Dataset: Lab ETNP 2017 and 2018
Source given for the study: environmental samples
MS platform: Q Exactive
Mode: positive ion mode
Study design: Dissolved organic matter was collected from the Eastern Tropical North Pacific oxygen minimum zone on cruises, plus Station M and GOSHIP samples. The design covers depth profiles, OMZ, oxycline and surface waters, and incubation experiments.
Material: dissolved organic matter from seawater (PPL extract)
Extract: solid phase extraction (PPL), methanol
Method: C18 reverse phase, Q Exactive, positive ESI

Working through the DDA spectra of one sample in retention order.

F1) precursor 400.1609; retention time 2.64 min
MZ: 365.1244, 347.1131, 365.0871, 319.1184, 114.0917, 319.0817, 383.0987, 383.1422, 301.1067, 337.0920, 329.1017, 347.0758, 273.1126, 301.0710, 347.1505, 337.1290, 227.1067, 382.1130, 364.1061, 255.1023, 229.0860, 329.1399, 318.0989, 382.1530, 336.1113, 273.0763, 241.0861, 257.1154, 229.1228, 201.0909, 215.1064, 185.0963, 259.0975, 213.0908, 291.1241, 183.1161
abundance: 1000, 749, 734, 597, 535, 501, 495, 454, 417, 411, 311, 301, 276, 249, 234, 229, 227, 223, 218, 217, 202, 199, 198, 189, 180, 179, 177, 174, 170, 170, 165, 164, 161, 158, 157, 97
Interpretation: Ion formula C18H26NO9+; adduct and structure open.
Peaks: 365.1244: C18H21O8+ loss of H2O + NH3 | 347.1131: C18H19O7+ loss of 2 H2O + NH3 | 337.1290: C17H21O7+ loss of CH5NO2 | 337.0920: C16H17O8+ loss of C2H9NO | 329.1017: C18H17O6+ loss of H9NO3 | 319.1184: C17H19O6+ loss of CH7NO3 | 319.0817: C16H15O7+ loss of C2H11NO2 | 301.1067: C17H17O5+ loss of CH9NO4 | 301.0710: C16H13O6+ loss of C2H13NO3 | 273.1126: C16H17O4+ | 273.0763: C15H13O5+ | 259.0975: C15H15O4+ | 255.1023: C16H15O3+ | 241.0861: C15H13O3+ | 229.1228: C15H17O2+ | 227.1067: C15H15O2+ | 215.1064: C14H15O2+ | 213.0908: C14H13O2+ | 201.0909: C13H13O2+ | 185.0963: C13H13O+ | 183.1161: C14H15+

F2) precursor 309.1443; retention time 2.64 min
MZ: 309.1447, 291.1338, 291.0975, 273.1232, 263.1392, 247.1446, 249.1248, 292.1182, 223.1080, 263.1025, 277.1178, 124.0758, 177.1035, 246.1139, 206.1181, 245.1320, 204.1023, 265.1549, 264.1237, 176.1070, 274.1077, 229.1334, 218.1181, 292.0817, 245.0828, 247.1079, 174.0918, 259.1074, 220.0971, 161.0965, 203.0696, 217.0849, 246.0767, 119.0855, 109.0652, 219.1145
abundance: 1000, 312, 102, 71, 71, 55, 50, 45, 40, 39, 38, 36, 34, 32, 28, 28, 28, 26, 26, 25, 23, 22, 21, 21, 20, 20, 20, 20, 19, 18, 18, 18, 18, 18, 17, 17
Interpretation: Ion formula C15H21N2O5+; adduct and structure open.
Peaks: 309.1447: precursor | 292.1182: C15H18NO5+ loss of NH3 | 291.1338: C15H19N2O4+ loss of H2O | 277.1178: C14H17N2O4+ loss of CH4O | 274.1077: C15H16NO4+ loss of H2O + NH3 | 273.1232: C15H17N2O3+ loss of 2 H2O | 265.1549: C14H21N2O3+ loss of CO2 | 264.1237: C14H18NO4+ loss of CH3NO | 263.1392: C14H19N2O3+ loss of CH2O2 | 263.1025: C13H15N2O4+ loss of C2H6O | 259.1074: C14H15N2O3+ loss of CH6O2 | 247.1446: C14H19N2O2+ loss of CH2O3 | 247.1079: C13H15N2O3+ loss of C2H6O2 | 246.0767: C13H12NO4+ loss of C2H9NO | 229.1334: C14H17N2O+ loss of CH4O4 | 223.1080: C11H15N2O3+ loss of C4H6O2 | 220.0971: C12H14NO3+ loss of C3H7NO2 | 218.1181: C13H16NO2+ loss of C2H5NO3 | 206.1181: C12H16NO2+ | 204.1023: C12H14NO2+ | 203.0696: C12H11O3+ | 176.1070: C11H14NO+ | 174.0918: C11H12NO+ | 161.0965: C11H13O+ | 124.0758: C7H10NO+ | 119.0855: C9H11+ | 109.0652: C7H9O+

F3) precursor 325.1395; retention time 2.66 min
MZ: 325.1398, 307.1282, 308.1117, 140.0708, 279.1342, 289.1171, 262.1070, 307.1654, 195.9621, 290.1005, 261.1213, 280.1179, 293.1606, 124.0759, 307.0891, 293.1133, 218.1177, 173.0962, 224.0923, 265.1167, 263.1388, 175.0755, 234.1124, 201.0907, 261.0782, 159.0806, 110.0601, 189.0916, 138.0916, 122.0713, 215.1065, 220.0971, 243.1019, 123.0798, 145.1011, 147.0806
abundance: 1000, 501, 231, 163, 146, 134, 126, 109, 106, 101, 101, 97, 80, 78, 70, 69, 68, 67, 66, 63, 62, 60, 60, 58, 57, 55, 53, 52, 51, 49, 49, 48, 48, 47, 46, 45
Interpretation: Ion formula C15H21N2O6+; adduct and structure open.
Peaks: 325.1398: precursor | 307.1282: C15H19N2O5+ loss of H2O | 293.1133: C14H17N2O5+ loss of CH4O | 280.1179: C14H18NO5+ loss of CH3NO | 279.1342: C14H19N2O4+ loss of CH2O2 | 263.1388: C14H19N2O3+ loss of CH2O3 | 262.1070: C14H16NO4+ loss of CH5NO2 | 234.1124: C13H16NO3+ loss of C2H5NO3 | 224.0923: C11H14NO4+ | 220.0971: C12H14NO3+ | 218.1177: C13H16NO2+ | 215.1065: C14H15O2+ | 201.0907: C13H13O2+ | 189.0916: C12H13O2+ | 175.0755: C11H11O2+ | 173.0962: C12H13O+ | 159.0806: C11H11O+ | 147.0806: C10H11O+ | 145.1011: C11H13+ | 140.0708: C7H10NO2+ | 138.0916: C8H12NO+ | 124.0759: C7H10NO+ | 123.0798: C8H11O+ | 110.0601: C6H8NO+

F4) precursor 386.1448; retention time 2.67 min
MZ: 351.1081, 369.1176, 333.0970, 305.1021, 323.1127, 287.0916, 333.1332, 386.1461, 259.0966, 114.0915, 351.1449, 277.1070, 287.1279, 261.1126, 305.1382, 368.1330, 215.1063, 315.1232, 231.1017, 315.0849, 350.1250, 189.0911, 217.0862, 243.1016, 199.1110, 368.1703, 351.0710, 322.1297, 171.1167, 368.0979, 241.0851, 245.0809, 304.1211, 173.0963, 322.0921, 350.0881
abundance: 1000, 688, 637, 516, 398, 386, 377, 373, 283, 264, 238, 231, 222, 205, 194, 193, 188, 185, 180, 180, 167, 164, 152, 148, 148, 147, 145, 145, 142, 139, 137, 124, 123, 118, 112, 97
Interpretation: Ion formula C17H24NO9+; adduct and structure open.
Peaks: 386.1461: precursor | 369.1176: C17H21O9+ loss of NH3 | 368.1330: C17H22NO8+ loss of H2O | 351.1081: C17H19O8+ loss of H2O + NH3 | 333.0970: C17H17O7+ loss of 2 H2O + NH3 | 323.1127: C16H19O7+ loss of CH5NO2 | 322.1297: C16H20NO6+ loss of CH2O2 + H2O | 322.0921: C15H16NO7+ loss of C2H8O2 | 305.1021: C16H17O6+ loss of CH7NO3 | 287.0916: C16H15O5+ loss of CH9NO4 | 277.1070: C15H17O5+ | 261.1126: C15H17O4+ | 259.0966: C15H15O4+ | 245.0809: C14H13O4+ | 243.1016: C15H15O3+ | 241.0851: C15H13O3+ | 231.1017: C14H15O3+ | 217.0862: C13H13O3+ | 215.1063: C14H15O2+ | 199.1110: C14H15O+ | 189.0911: C12H13O2+ | 173.0963: C12H13O+ | 171.1167: C13H15+

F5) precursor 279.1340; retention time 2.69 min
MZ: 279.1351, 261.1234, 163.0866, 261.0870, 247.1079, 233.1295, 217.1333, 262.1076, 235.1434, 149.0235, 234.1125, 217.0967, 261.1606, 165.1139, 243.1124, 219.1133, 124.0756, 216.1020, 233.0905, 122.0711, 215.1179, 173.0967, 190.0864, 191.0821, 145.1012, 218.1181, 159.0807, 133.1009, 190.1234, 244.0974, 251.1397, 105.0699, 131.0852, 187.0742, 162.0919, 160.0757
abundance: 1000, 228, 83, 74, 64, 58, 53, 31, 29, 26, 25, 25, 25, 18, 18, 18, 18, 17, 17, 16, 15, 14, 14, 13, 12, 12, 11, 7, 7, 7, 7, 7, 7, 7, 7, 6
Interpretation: Ion formula C14H19N2O4+; adduct and structure open.
Peaks: 279.1351: precursor | 262.1076: C14H16NO4+ loss of NH3 | 261.1234: C14H17N2O3+ loss of H2O | 247.1079: C13H15N2O3+ loss of CH4O | 243.1124: C14H15N2O2+ loss of 2 H2O | 235.1434: C13H19N2O2+ loss of CO2 | 234.1125: C13H16NO3+ loss of CH3NO | 233.1295: C13H17N2O2+ loss of CH2O2 | 219.1133: C12H15N2O2+ loss of C2H4O2 | 218.1181: C13H16NO2+ loss of CH3NO2 | 217.1333: C13H17N2O+ loss of CH2O3 | 217.0967: C12H13N2O2+ loss of C2H6O2 | 216.1020: C13H14NO2+ loss of CH5NO2 | 215.1179: C13H15N2O+ loss of CH2O2 + H2O | 191.0821: C10H11N2O2+ loss of C4H8O2 | 190.0864: C11H12NO2+ loss of C3H7NO2 | 173.0967: C12H13O+ | 163.0866: C9H11N2O+ | 159.0807: C11H11O+ | 149.0235: C8H5O3+ | 145.1012: C11H13+ | 124.0756: C7H10NO+

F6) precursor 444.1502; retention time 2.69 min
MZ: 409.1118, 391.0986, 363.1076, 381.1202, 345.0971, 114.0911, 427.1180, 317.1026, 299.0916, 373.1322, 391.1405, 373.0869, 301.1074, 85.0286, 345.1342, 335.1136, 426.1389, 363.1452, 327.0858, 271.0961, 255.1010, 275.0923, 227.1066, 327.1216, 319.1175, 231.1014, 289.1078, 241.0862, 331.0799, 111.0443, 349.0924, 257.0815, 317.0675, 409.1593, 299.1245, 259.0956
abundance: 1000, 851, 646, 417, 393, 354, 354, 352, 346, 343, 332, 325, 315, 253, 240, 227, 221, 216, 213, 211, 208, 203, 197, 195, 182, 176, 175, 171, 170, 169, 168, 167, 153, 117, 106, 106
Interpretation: Ion formula C19H26NO11+; adduct and structure open.
Peaks: 426.1389: C19H24NO10+ loss of H2O | 409.1118: C19H21O10+ loss of H2O + NH3 | 363.1076: C18H19O8+ loss of CH7NO3 | 349.0924: C17H17O8+ loss of C2H9NO3 | 345.0971: C18H17O7+ loss of CH9NO4 | 335.1136: C17H19O7+ | 327.0858: C18H15O6+ | 319.1175: C17H19O6+ | 317.1026: C17H17O6+ | 301.1074: C17H17O5+ | 299.0916: C17H15O5+ | 289.1078: C16H17O5+ | 275.0923: C15H15O5+ | 271.0961: C16H15O4+ | 259.0956: C15H15O4+ | 255.1010: C16H15O3+ | 241.0862: C15H13O3+ | 231.1014: C14H15O3+ | 227.1066: C15H15O2+ | 111.0443: C6H7O2+ | 85.0286: C4H5O2+

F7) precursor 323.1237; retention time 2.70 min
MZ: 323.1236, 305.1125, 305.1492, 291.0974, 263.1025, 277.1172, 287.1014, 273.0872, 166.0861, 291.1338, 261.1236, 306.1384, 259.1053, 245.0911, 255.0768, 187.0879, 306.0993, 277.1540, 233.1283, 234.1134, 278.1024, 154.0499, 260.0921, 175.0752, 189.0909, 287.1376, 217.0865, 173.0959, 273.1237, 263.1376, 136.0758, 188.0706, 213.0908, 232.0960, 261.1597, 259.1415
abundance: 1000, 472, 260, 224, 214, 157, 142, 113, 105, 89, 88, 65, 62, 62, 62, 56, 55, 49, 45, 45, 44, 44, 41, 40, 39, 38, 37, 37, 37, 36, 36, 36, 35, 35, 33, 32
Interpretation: Ion formula C15H19N2O6+; adduct and structure open.
Peaks: 323.1236: precursor | 305.1125: C15H17N2O5+ loss of H2O | 291.0974: C14H15N2O5+ loss of CH4O | 278.1024: C14H16NO5+ loss of CH3NO | 273.0872: C14H13N2O4+ loss of CH6O2 | 263.1025: C13H15N2O4+ loss of C2H4O2 | 261.1236: C14H17N2O3+ loss of CH2O3 | 260.0921: C14H14NO4+ loss of CH5NO2 | 259.1053: C11H17NO6+• | 255.0768: C14H11N2O3+ loss of CH8O3 | 234.1134: C13H16NO3+ loss of C2H3NO3 | 233.1283: C13H17N2O2+ loss of C2H2O4 | 232.0960: C13H14NO3+ loss of C2H5NO3 | 217.0865: C13H13O3+ | 213.0908: C14H13O2+ | 189.0909: C12H13O2+ | 188.0706: C11H10NO2+ | 175.0752: C11H11O2+ | 173.0959: C12H13O+ | 166.0861: C9H12NO2+ | 154.0499: C7H8NO3+ | 136.0758: C8H10NO+

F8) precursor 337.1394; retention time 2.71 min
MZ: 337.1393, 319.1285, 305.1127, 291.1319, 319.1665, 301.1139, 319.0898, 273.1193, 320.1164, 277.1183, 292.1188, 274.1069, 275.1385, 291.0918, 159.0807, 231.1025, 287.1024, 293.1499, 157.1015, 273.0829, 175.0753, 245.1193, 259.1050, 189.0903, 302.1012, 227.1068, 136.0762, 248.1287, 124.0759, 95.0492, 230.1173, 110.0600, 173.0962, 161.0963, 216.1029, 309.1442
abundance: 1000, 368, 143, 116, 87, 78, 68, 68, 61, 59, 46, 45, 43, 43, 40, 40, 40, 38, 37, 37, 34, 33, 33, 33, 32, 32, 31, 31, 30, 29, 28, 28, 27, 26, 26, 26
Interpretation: Ion formula C16H21N2O6+; adduct and structure open.
Peaks: 337.1393: precursor | 319.1285: C16H19N2O5+ loss of H2O | 309.1442: C15H21N2O5+ loss of CO | 305.1127: C15H17N2O5+ loss of CH4O | 302.1012: C16H16NO5+ loss of H2O + NH3 | 293.1499: C15H21N2O4+ loss of CO2 | 292.1188: C15H18NO5+ loss of CH3NO | 287.1024: C15H15N2O4+ loss of CH6O2 | 277.1183: C14H17N2O4+ loss of C2H4O2 | 275.1385: C15H19N2O3+ loss of CH2O3 | 274.1069: C15H16NO4+ loss of CH5NO2 | 248.1287: C14H18NO3+ loss of C2H3NO3 | 231.1025: C14H15O3+ | 230.1173: C14H16NO2+ | 227.1068: C15H15O2+ | 216.1029: C13H14NO2+ | 189.0903: C12H13O2+ | 175.0753: C11H11O2+ | 173.0962: C12H13O+ | 161.0963: C11H13O+ | 159.0807: C11H11O+ | 157.1015: C12H13+ | 136.0762: C8H10NO+ | 124.0759: C7H10NO+ | 110.0600: C6H8NO+ | 95.0492: C6H7O+

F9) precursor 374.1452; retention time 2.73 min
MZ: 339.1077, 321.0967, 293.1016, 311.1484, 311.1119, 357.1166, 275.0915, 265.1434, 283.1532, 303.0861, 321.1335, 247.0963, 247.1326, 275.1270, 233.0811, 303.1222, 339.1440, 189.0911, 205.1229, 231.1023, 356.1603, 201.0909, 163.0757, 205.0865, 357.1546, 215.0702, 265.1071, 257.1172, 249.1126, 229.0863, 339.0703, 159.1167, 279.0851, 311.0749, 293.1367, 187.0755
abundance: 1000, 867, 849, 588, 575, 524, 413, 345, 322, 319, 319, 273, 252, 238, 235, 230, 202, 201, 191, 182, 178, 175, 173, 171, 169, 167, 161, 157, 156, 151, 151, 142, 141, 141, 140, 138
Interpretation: Ion C16H24NO9+, likely [M+NH4]+ of C16H20O9; structure open.
Peaks: 339.1077: C16H19O8+ loss of H2O + NH3 | 321.0967: C16H17O7+ loss of 2 H2O + NH3 | 311.1119: C15H19O7+ loss of CH5NO2 | 303.0861: C16H15O6+ loss of H9NO3 | 293.1016: C15H17O6+ loss of CH7NO3 | 283.1532: C15H23O5+ loss of CHNO4 | 275.0915: C15H15O5+ loss of CH9NO4 | 265.1434: C15H21O4+ | 265.1071: C14H17O5+ | 249.1126: C14H17O4+ | 247.1326: C15H19O3+ | 247.0963: C14H15O4+ | 233.0811: C13H13O4+ | 231.1023: C14H15O3+ | 229.0863: C14H13O3+ | 215.0702: C13H11O3+ | 205.1229: C13H17O2+ | 205.0865: C12H13O3+ | 201.0909: C13H13O2+ | 189.0911: C12H13O2+ | 187.0755: C12H11O2+ | 163.0757: C10H11O2+ | 159.1167: C12H15+

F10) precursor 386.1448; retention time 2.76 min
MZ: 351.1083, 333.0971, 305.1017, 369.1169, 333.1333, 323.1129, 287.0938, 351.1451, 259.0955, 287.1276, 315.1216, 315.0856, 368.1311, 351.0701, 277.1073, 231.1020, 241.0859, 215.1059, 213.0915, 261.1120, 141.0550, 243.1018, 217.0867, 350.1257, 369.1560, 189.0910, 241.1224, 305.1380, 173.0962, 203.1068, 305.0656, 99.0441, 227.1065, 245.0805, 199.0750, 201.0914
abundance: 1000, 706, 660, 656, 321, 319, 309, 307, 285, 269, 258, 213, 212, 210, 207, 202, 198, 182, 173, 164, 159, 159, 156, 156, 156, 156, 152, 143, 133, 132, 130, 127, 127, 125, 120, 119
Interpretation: Ion formula C17H24NO9+; adduct and structure open.
Peaks: 369.1169: C17H21O9+ loss of NH3 | 351.1083: C17H19O8+ loss of H2O + NH3 | 333.0971: C17H17O7+ loss of 2 H2O + NH3 | 323.1129: C16H19O7+ loss of CH5NO2 | 315.0856: C17H15O6+ loss of H9NO3 | 305.1017: C16H17O6+ loss of CH7NO3 | 305.0656: C15H13O7+ loss of C2H11NO2 | 277.1073: C15H17O5+ | 261.1120: C15H17O4+ | 259.0955: C15H15O4+ | 245.0805: C14H13O4+ | 243.1018: C15H15O3+ | 241.1224: C16H17O2+ | 241.0859: C15H13O3+ | 231.1020: C14H15O3+ | 227.1065: C15H15O2+ | 217.0867: C13H13O3+ | 215.1059: C14H15O2+ | 213.0915: C14H13O2+ | 203.1068: C13H15O2+ | 201.0914: C13H13O2+ | 199.0750: C13H11O2+ | 189.0910: C12H13O2+ | 173.0962: C12H13O+ | 141.0550: C7H9O3+ | 99.0441: C5H7O2+

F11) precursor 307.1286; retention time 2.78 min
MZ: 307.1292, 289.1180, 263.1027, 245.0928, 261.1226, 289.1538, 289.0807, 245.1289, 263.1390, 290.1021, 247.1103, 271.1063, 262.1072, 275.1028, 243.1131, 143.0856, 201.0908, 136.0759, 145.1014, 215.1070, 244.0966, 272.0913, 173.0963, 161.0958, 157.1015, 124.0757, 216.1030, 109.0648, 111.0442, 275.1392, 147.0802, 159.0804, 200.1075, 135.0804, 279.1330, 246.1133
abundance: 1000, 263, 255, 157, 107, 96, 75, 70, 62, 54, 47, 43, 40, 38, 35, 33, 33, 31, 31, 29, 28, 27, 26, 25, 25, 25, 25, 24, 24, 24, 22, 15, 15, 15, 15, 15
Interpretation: Ion formula probably C15H19N2O5+.
Peaks: 307.1292: precursor | 290.1021: C15H16NO5+ loss of NH3 | 289.1180: C15H17N2O4+ loss of H2O | 279.1330: C14H19N2O4+ loss of CO | 275.1028: C14H15N2O4+ loss of CH4O | 272.0913: C15H14NO4+ loss of H2O + NH3 | 263.1390: C14H19N2O3+ loss of CO2 | 263.1027: C13H15N2O4+ loss of C2H4O | 262.1072: C14H16NO4+ loss of CH3NO | 261.1226: C14H17N2O3+ loss of CH2O2 | 246.1133: C14H16NO3+ loss of CH3NO2 | 245.1289: C14H17N2O2+ loss of CH2O3 | 245.0928: C13H13N2O3+ loss of C2H6O2 | 244.0966: C14H14NO3+ loss of CH5NO2 | 243.1131: C14H15N2O2+ loss of CH2O2 + H2O | 215.1070: C14H15O2+ loss of CH4N2O3 | 201.0908: C13H13O2+ | 200.1075: C13H14NO+ | 173.0963: C12H13O+ | 161.0958: C11H13O+ | 159.0804: C11H11O+ | 157.1015: C12H13+ | 147.0802: C10H11O+ | 145.1014: C11H13+ | 143.0856: C11H11+ | 136.0759: C8H10NO+ | 135.0804: C9H11O+ | 124.0757: C7H10NO+ | 111.0442: C6H7O2+ | 109.0648: C7H9O+

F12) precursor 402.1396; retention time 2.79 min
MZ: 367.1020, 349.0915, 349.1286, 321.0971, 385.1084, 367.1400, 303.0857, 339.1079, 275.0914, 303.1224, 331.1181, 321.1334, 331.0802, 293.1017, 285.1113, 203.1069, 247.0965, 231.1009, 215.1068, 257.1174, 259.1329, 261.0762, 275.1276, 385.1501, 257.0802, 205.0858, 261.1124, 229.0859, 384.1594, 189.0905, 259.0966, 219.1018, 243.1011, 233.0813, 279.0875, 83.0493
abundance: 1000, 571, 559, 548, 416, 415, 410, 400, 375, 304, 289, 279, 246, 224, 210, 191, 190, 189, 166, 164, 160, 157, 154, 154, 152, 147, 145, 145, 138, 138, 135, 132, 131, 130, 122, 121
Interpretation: Ion C17H24NO10+, likely [M+NH4]+ of C17H20O10; structure open.
Peaks: 367.1020: C17H19O9+ loss of H2O + NH3 | 349.0915: C17H17O8+ loss of 2 H2O + NH3 | 339.1079: C16H19O8+ loss of CH5NO2 | 331.0802: C17H15O7+ loss of H9NO3 | 321.0971: C16H17O7+ loss of CH7NO3 | 303.0857: C16H15O6+ loss of CH9NO4 | 293.1017: C15H17O6+ | 279.0875: C14H15O6+ | 275.1276: C16H19O4+ | 275.0914: C15H15O5+ | 261.1124: C15H17O4+ | 261.0762: C14H13O5+ | 259.1329: C16H19O3+ | 259.0966: C15H15O4+ | 257.1174: C16H17O3+ | 257.0802: C15H13O4+ | 247.0965: C14H15O4+ | 243.1011: C15H15O3+ | 233.0813: C13H13O4+ | 231.1009: C14H15O3+ | 229.0859: C14H13O3+ | 219.1018: C13H15O3+ | 215.1068: C14H15O2+ | 205.0858: C12H13O3+ | 203.1069: C13H15O2+ | 189.0905: C12H13O2+ | 83.0493: C5H7O+
